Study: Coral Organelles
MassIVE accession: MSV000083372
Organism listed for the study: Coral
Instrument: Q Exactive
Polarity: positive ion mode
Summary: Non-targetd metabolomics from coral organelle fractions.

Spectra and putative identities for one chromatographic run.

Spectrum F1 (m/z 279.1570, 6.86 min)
(279.157, 100) <C14H24NaO4+ precursor>; (261.146, 7) <C14H22NaO3+ (H2O lost)>; (233.115, 2) <C12H18NaO3+ (C2H6O lost)>; (221.115, 23) <C11H18NaO3+ (C3H6O lost)>; (219.100, 2); (203.104, 4) <C11H16NaO2+ (C3H8O2 lost)>; (191.104, 2) <C10H16NaO2+ (C4H8O2 lost)>; (191.069, 2) <C9H12NaO3+ (C5H12O lost)>; (179.104, 2) <C9H16NaO2+>; (163.074, 7) <C8H12NaO2+>; (123.081, 1); (123.042, 5); (90.977, 2); (80.948, 19)
Call: Ion C14H24NaO4+, likely [M+Na]+ of C14H24O4; structure open.

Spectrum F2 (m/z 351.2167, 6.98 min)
(351.216, 46) <C20H31O5+ precursor>; (333.206, 42) <C20H29O4+ (H2O lost)>; (315.196, 10) <C20H27O3+ (2 H2O lost)>; (293.175, 100) <C17H25O4+ (C3H6O lost)>; (293.136, 72); (291.157, 17); (275.164, 18) <C17H23O3+ (C3H8O2 lost)>; (267.159, 13) <C15H23O4+ (C5H8O lost)>; (237.109, 14); (235.094, 16); (233.115, 12); (209.117, 46) <C12H17O3+>; (195.101, 18) <C11H15O3+>; (183.101, 40) <C10H15O3+>; (181.122, 29) <C11H17O2+>; (179.068, 14); (167.107, 11) <C10H15O2+>; (165.091, 17) <C10H13O2+>; (163.112, 21) <C11H15O+>; (149.096, 14) <C10H13O+>; (137.096, 11) <C9H13O+>; (125.060, 17) <C7H9O2+>; (123.080, 17); (123.042, 29); (121.101, 12) <C9H13+>; (119.086, 11) <C9H11+>; (109.101, 16) <C8H13+>; (107.086, 13) <C8H11+>
Call: Ion formula C20H31O5+; adduct and structure open.

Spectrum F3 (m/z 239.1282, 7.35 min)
(239.127, 5) <C13H19O4+ precursor>; (181.084, 4); (163.075, 87) <C10H11O2+ (C3H8O2 lost)>; (123.080, 10); (105.034, 100) <C7H5O+>; (89.060, 6) <C4H9O2+>
Call: Ion C13H19O4+, likely [M+H]+ of C13H18O4; structure open.

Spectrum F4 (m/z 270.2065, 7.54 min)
(270.206, 10) <C15H28NO3+ precursor>; (253.144, 3); (252.196, 37) <C15H26NO2+ (H2O lost)>; (170.118, 100) <C9H16NO2+>; (152.107, 19) <C9H14NO+>; (125.096, 3); (124.112, 15) <C8H14N+>; (107.086, 5) <C8H11+>; (100.112, 13) <C6H14N+>; (83.086, 7) <C6H11+>
Call: Ion C15H28NO3+, likely [M+H]+ of C15H27NO3; structure open.

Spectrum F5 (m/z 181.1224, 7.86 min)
(181.122, 100) <C11H17O2+ precursor>; (163.112, 14) <C11H15O+ (H2O lost)>; (153.128, 1) <C10H17O+ (CO lost)>; (145.101, 4) <C11H13+ (2 H2O lost)>; (140.068, 6); (139.075, 4) <C8H11O2+ (C3H6 lost)>; (137.132, 1) <C10H17+ (CO2 lost)>; (135.117, 18) <C10H15+ (CH2O2 lost)>; (129.979, 2); (125.060, 1) <C7H9O2+ (C4H8 lost)>; (123.080, 26); (123.042, 2); (121.101, 9) <C9H13+ (C2H4O2 lost)>; (121.065, 1); (119.086, 1) <C9H11+ (C2H6O2 lost)>; (111.969, 1); (109.101, 1) <C8H13+ (C3H4O2 lost)>; (107.086, 9) <C8H11+ (C3H6O2 lost)>; (97.065, 1); (95.086, 5) <C7H11+ (C4H6O2 lost)>; (93.070, 3) <C7H9+ (C4H8O2 lost)>; (81.070, 1) <C6H9+>; (79.054, 1)
Call: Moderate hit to Dihydroactinidiolide, CC1(C)CCCC2(C)OC(=O)C=C12; C11H16O2 as [M+H]+. The formula is firmer than the structure.

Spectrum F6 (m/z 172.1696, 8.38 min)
(172.170, 100) <C10H22NO+ precursor>; (148.977, 2); (130.966, 1); (130.159, 17) <C8H20N+ (C2H2O lost)>; (116.107, 18) <C6H14NO+ (C4H8 lost)>
Call: Ion C10H22NO+, likely [M+H]+ of C10H21NO; structure open.
Structure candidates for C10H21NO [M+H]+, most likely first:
- N,N-Dibutylacetamide, CCCCN(CCCC)C(C)=O 0.17
- something else 0.83

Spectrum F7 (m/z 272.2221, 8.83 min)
(255.159, 5); (254.212, 100) <C15H28NO2+ (H2O lost)>; (236.201, 5) <C15H26NO+ (2 H2O lost)>; (227.175, 3); (226.217, 4) <C14H28NO+ (CH2O2 lost)>; (218.190, 4); (209.189, 4); (208.206, 21) <C14H26N+ (CH2O2 + H2O lost)>; (195.138, 8) <C12H19O2+ (C3H11NO lost)>; (191.180, 8) <C14H23+ (CH7NO3 lost)>; (166.159, 4); (152.144, 7) <C10H18N+>; (149.133, 4); (138.128, 6) <C9H16N+>; (135.117, 7) <C10H15+>; (124.112, 4); (123.117, 4); (121.101, 8) <C9H13+>; (109.101, 11) <C8H13+>; (107.086, 4) <C8H11+>; (97.101, 3); (95.086, 11) <C7H11+>; (93.070, 4); (83.086, 5) <C6H11+>; (81.070, 7) <C6H9+>
Call: Ion C15H30NO3+, likely [M+H]+ of C15H29NO3; structure open.
Structure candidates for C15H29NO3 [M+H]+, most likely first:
- 15-amino-15-oxopentadecanoic acid, NC(=O)CCCCCCCCCCCCCC(=O)O (in silico) 0.16
- something else 0.84

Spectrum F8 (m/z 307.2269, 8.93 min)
(307.225, 31) <C19H31O3+ precursor>; (289.216, 100) <C19H29O2+ (H2O lost)>; (271.205, 5) <C19H27O+ (2 H2O lost)>; (269.034, 10); (261.221, 20) <C18H29O+ (CH2O2 lost)>; (251.165, 6) <C15H23O3+ (C4H8 lost)>; (249.110, 13); (225.044, 10); (165.128, 11) <C11H17O+>; (163.112, 8) <C11H15O+>; (161.133, 6) <C12H17+>; (159.117, 6) <C12H15+>; (147.117, 5) <C11H15+>; (145.101, 4) <C11H13+>; (135.080, 6) <C9H11O+>; (133.101, 6) <C10H13+>; (123.081, 6); (121.101, 4) <C9H13+>; (121.065, 4) <C8H9O+>; (119.086, 5) <C9H11+>; (109.101, 4) <C8H13+>; (109.065, 10) <C7H9O+>; (107.085, 12) <C8H11+>; (105.070, 6) <C8H9+>; (97.065, 4) <C6H9O+>; (95.085, 9) <C7H11+>; (93.070, 6) <C7H9+>; (81.070, 6) <C6H9+>
Call: Ion formula C19H31O3+; adduct and structure open.

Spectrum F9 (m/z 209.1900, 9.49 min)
(209.190, 100) <C14H25O+ precursor>; (191.180, 8) <C14H23+ (H2O lost)>; (167.143, 11) <C11H19O+ (C3H6 lost)>; (153.128, 78) <C10H17O+ (C4H8 lost)>; (151.148, 5) <C11H19+ (C3H6O lost)>; (149.132, 4) <C11H17+ (C3H8O lost)>; (143.997, 2); (139.112, 5) <C9H15O+ (C5H10 lost)>; (135.117, 35) <C10H15+ (C4H10O lost)>; (125.096, 37) <C8H13O+ (C6H12 lost)>; (123.117, 4) <C9H15+ (C5H10O lost)>; (123.081, 3); (121.101, 13) <C9H13+ (C5H12O lost)>; (111.117, 3); (111.081, 8) <C7H11O+ (C7H14 lost)>; (109.101, 15) <C8H13+>; (107.086, 19) <C8H11+>; (97.101, 3) <C7H13+>; (97.065, 7) <C6H9O+>; (95.086, 36) <C7H11+>; (93.070, 5) <C7H9+>; (85.101, 12) <C6H13+>; (85.065, 4) <C5H9O+>; (84.960, 11); (83.086, 17) <C6H11+>; (83.049, 4) <C5H7O+>; (81.070, 5) <C6H9+>
Call: Ion formula C14H25O+; adduct and structure open.
Structure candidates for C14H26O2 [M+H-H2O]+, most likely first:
- 2,4,7,9-Tetramethyl-5-decyne-4,7-diol, CC(C)CC(C)(O)C#CC(C)(O)CC(C)C 0.30
- something else 0.70

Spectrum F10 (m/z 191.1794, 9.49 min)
(191.179, 33) <C14H23+ precursor>; (168.025, 7); (149.133, 10) <C11H17+ (C3H6 lost)>; (145.101, 9); (140.031, 4); (135.117, 100) <C10H15+ (C4H8 lost)>; (133.101, 5) <C10H13+ (C4H10 lost)>; (132.987, 8); (121.101, 33) <C9H13+ (C5H10 lost)>; (119.086, 14) <C9H11+ (C5H12 lost)>; (109.101, 6) <C8H13+ (C6H10 lost)>; (107.086, 27) <C8H11+ (C6H12 lost)>; (105.070, 6) <C8H9+ (C6H14 lost)>; (95.086, 4) <C7H11+ (C7H12 lost)>; (93.070, 11) <C7H9+ (C7H14 lost)>; (91.054, 7) <C7H7+>; (83.086, 15) <C6H11+>
Call: Ion formula C14H23+; adduct and structure open.

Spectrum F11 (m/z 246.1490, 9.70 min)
(246.149, 26) <C15H20NO2+ precursor>; (211.133, 3); (204.102, 23) <C12H14NO2+ (C3H6 lost)>; (186.091, 21) <C12H12NO+ (C3H8O lost)>; (169.086, 6); (158.096, 8) <C11H12N+ (C4H8O2 lost)>; (146.060, 23) <C9H8NO+>; (111.044, 100) <C6H7O2+>; (109.065, 6) <C7H9O+>; (94.065, 32) <C6H8N+>
Call: Ion formula C15H20NO2+; adduct and structure open.

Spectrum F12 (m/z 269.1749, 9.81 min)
(269.175, 14) <C15H25O4+ precursor>; (237.149, 4) <C14H21O3+ (CH4O lost)>; (195.138, 100) <C12H19O2+ (C3H6O2 lost)>; (195.102, 4); (193.159, 8) <C13H21O+ (C2H4O3 lost)>; (191.143, 8) <C13H19O+ (C2H6O3 lost)>; (181.084, 6); (175.148, 4); (167.143, 9) <C11H19O+>; (151.148, 12) <C11H19+>; (149.133, 12) <C11H17+>; (139.075, 12) <C8H11O2+>; (137.096, 9) <C9H13O+>; (135.080, 10) <C9H11O+>; (125.096, 5) <C8H13O+>; (123.080, 5); (123.042, 6); (121.101, 3); (109.101, 18) <C8H13+>; (107.086, 5) <C8H11+>; (95.086, 6) <C7H11+>
Call: Ion C15H25O4+, likely [M+H]+ of C15H24O4; structure open.

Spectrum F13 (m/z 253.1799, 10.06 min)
(253.180, 5) <C15H25O3+ precursor>; (239.164, 55) <C14H23O3+ (CH2 lost)>; (221.154, 8) <C14H21O2+ (CH4O lost)>; (197.117, 100) <C11H17O3+ (C4H8 lost)>; (195.100, 7); (183.102, 9) <C10H15O3+ (C5H10 lost)>; (179.068, 5); (165.091, 24) <C10H13O2+ (C5H12O lost)>; (147.080, 11); (137.096, 9) <C9H13O+>; (137.057, 5); (123.042, 14); (119.086, 7) <C9H11+>; (109.101, 4); (83.086, 4) <C6H11+>
Call: Ion formula C15H25O3+; adduct and structure open.

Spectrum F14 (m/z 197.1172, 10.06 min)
(197.117, 100) <C11H17O3+ precursor>; (183.102, 33) <C10H15O3+ (CH2 lost)>; (179.107, 28) <C11H15O2+ (H2O lost)>; (174.138, 19); (165.090, 8) <C10H13O2+ (CH4O lost)>; (161.096, 8) <C11H13O+ (2 H2O lost)>; (151.148, 14); (151.112, 17) <C10H15O+ (CH2O2 lost)>; (147.081, 51) <C10H11O+ (CH6O2 lost)>; (141.054, 19) <C7H9O3+ (C4H8 lost)>; (139.112, 14) <C9H15O+ (C2H2O2 lost)>; (139.075, 50) <C8H11O2+ (C3H6O lost)>; (137.096, 67) <C9H13O+ (C2H4O2 lost)>; (133.101, 9) <C10H13+ (CH2O2 + H2O lost)>; (127.039, 12) <C6H7O3+ (C5H10 lost)>; (123.080, 68); (123.042, 10); (121.101, 24) <C9H13+ (C2H4O3 lost)>; (119.086, 56) <C9H11+ (C2H6O3 lost)>; (111.081, 13) <C7H11O+ (C4H6O2 lost)>; (109.101, 77) <C8H13+ (C3H4O3 lost)>; (109.065, 10) <C7H9O+ (C4H8O2 lost)>; (107.085, 10) <C8H11+ (C3H6O3 lost)>; (97.065, 32) <C6H9O+>; (95.086, 54) <C7H11+>; (92.057, 9); (91.058, 20); (81.070, 18) <C6H9+>
Call: Ion formula C11H17O3+; adduct and structure open.

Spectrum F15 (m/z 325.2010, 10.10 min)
(325.201, 6) <C18H29O5+ precursor>; (293.175, 8) <C17H25O4+ (CH4O lost)>; (269.138, 20) <C14H21O5+ (C4H8 lost)>; (237.112, 91) <C13H17O4+ (C5H12O lost)>; (209.117, 100) <C12H17O3+>; (191.107, 5) <C12H15O2+>; (181.050, 5) <C9H9O4+>; (153.055, 9) <C8H9O3+>; (111.044, 6) <C6H7O2+>
Call: Tentative composition C18H29O5+.

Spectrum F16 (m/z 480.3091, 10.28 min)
(462.298, 4) <C23H45NO6P+ (H2O lost)>; (339.290, 100) <C21H39O3+>; (308.295, 14) <C20H38NO+>; (265.253, 5) <C18H33O+>; (155.010, 8) <C3H8O5P+>; (135.117, 3); (121.101, 5) <C9H13+>; (109.101, 8) <C8H13+>; (97.101, 6) <C7H13+>; (95.086, 10) <C7H11+>; (83.086, 6) <C6H11+>; (81.070, 7) <C6H9+>
Call: Level 3: LPE 18:1 | C23H46NO7P | [M+H]+.

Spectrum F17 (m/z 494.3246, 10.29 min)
(358.151, 4); (339.290, 100) <C21H39O3+>; (135.117, 4); (123.080, 7); (123.041, 4); (121.101, 8) <C9H13+>; (113.060, 4); (111.117, 3); (111.080, 5) <C7H11O+>; (109.101, 5) <C8H13+>; (107.086, 4); (99.044, 9) <C5H7O2+>; (97.101, 7) <C7H13+>; (97.065, 14) <C6H9O+>; (95.086, 13) <C7H11+>; (93.070, 4); (83.086, 5) <C6H11+>; (81.070, 8) <C6H9+>
Call: Ion formula C24H49NO7P+; adduct and structure open. Class: Glycerophospholipids.

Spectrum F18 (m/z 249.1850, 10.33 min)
(249.185, 100) <C16H25O2+ precursor>; (193.122, 59) <C12H17O2+ (C4H8 lost)>; (137.060, 8) <C8H9O2+>
Call: Ion C16H25O2+, likely [M+H]+ of C16H24O2; structure open.
Structure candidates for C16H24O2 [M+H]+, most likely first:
- 3',5'-Bis(tert-butyl)-4'-hydroxyacetophenone, CC(=O)c1cc(C(C)(C)C)c(O)c(C(C)(C)C)c1 0.10
- something else 0.90

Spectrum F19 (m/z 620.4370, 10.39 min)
(620.434, 15) <C32H62NO10+ precursor>; (603.411, 27) <C32H59O10+ (NH3 lost)>; (491.287, 8) <C24H43O10+>; (321.241, 14); (283.176, 5); (277.217, 46) <C18H29O2+>; (235.132, 5); (233.190, 28) <C16H25O+>; (209.116, 8) <C12H17O3+>; (191.106, 6) <C12H15O2+>; (177.112, 21) <C8H17O4+>; (175.096, 5) <C8H15O4+>; (167.107, 6); (165.091, 25) <C10H13O2+>; (149.096, 6) <C10H13O+>; (147.080, 12) <C10H11O+>; (135.080, 5) <C9H11O+>; (133.086, 75) <C6H13O3+>; (131.070, 5) <C6H11O3+>; (123.080, 9); (121.065, 27) <C8H9O+>; (113.060, 5); (111.080, 5); (109.065, 5); (99.044, 7); (97.065, 8); (89.060, 100) <C4H9O2+>; (87.044, 23) <C4H7O2+>
Call: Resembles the [M+NH4]+ spectrum of Nonoxynol-9 (CCCCCCCCCc1ccc(OCCOCCOCCOCCOCCOCCOCCOCCOCCO)cc1, m/z 634.4525); the precursor differs by -CH2. Ion C32H62NO10+, neutral C32H58O10. Treat the relationship as a lead only.

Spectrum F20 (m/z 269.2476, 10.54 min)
(269.247, 18) <C17H33O2+ precursor>; (233.227, 17) <C17H29+ (2 H2O lost)>; (211.095, 9); (195.100, 6); (193.196, 6) <C14H25+ (C3H8O2 lost)>; (191.179, 27) <C14H23+ (C3H10O2 lost)>; (181.083, 19); (177.164, 11); (163.148, 23); (151.148, 13) <C11H19+>; (149.133, 27); (137.132, 43) <C10H17+>; (135.117, 21) <C10H15+>; (127.112, 21) <C8H15O+>; (123.117, 78) <C9H15+>; (123.081, 6); (123.042, 20); (121.101, 24) <C9H13+>; (111.117, 24) <C8H15+>; (109.101, 100) <C8H13+>; (107.086, 19) <C8H11+>; (99.080, 6) <C6H11O+>; (97.101, 17) <C7H13+>; (95.086, 38) <C7H11+>; (93.070, 7) <C7H9+>; (85.065, 11) <C5H9O+>; (83.086, 31) <C6H11+>; (81.070, 19) <C6H9+>
Call: Ion C17H33O2+, likely [M+H]+ of C17H32O2; structure open.

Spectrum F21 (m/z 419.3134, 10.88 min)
(419.315, 100) <C24H44NaO4+ precursor>; (401.303, 21) <C24H42NaO3+ (H2O lost)>; (361.273, 3); (357.315, 5); (351.252, 4) <C19H36NaO4+ (C5H8 lost)>; (345.153, 2); (331.297, 19) <C21H40NaO+ (C3H4O3 lost)>; (271.116, 3); (211.094, 3) <C9H16NaO4+>; (197.078, 6) <C8H14NaO4+>; (193.083, 2) <C9H14NaO3+>; (179.068, 3) <C8H12NaO3+>; (151.074, 1) <C7H12NaO2+>; (137.057, 7) <C6H10NaO2+>; (124.084, 2); (123.117, 3) <C9H15+>; (123.081, 4); (123.042, 13); (121.101, 2) <C9H13+>; (115.076, 2) <C6H11O2+>; (113.060, 3) <C6H9O2+>; (111.005, 2) <C3H4NaO3+>; (109.101, 2) <C8H13+>; (107.086, 2) <C8H11+>; (99.044, 2) <C5H7O2+>; (97.065, 6) <C6H9O+>; (95.086, 3) <C7H11+>; (81.070, 1) <C6H9+>
Call: Ion C24H44NaO4+, likely [M+Na]+ of C24H44O4; structure open.

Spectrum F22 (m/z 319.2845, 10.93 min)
(170.090, 3); (151.097, 33) <C6H15O4+>; (133.086, 18); (123.080, 7); (113.060, 3); (109.101, 4); (107.070, 7) <C4H11O3+>; (101.060, 7); (99.044, 5); (98.068, 4); (97.065, 5); (95.086, 5); (89.060, 100); (85.101, 17) <C6H13+>
Call: Tentative: Triethylene Glycol Monododecyl Ether (C18H38O4, [M+H]+), CCCCCCCCCCCCOCCOCCOCCO, or a close isomer. The spectrum does not place double bonds or branches.
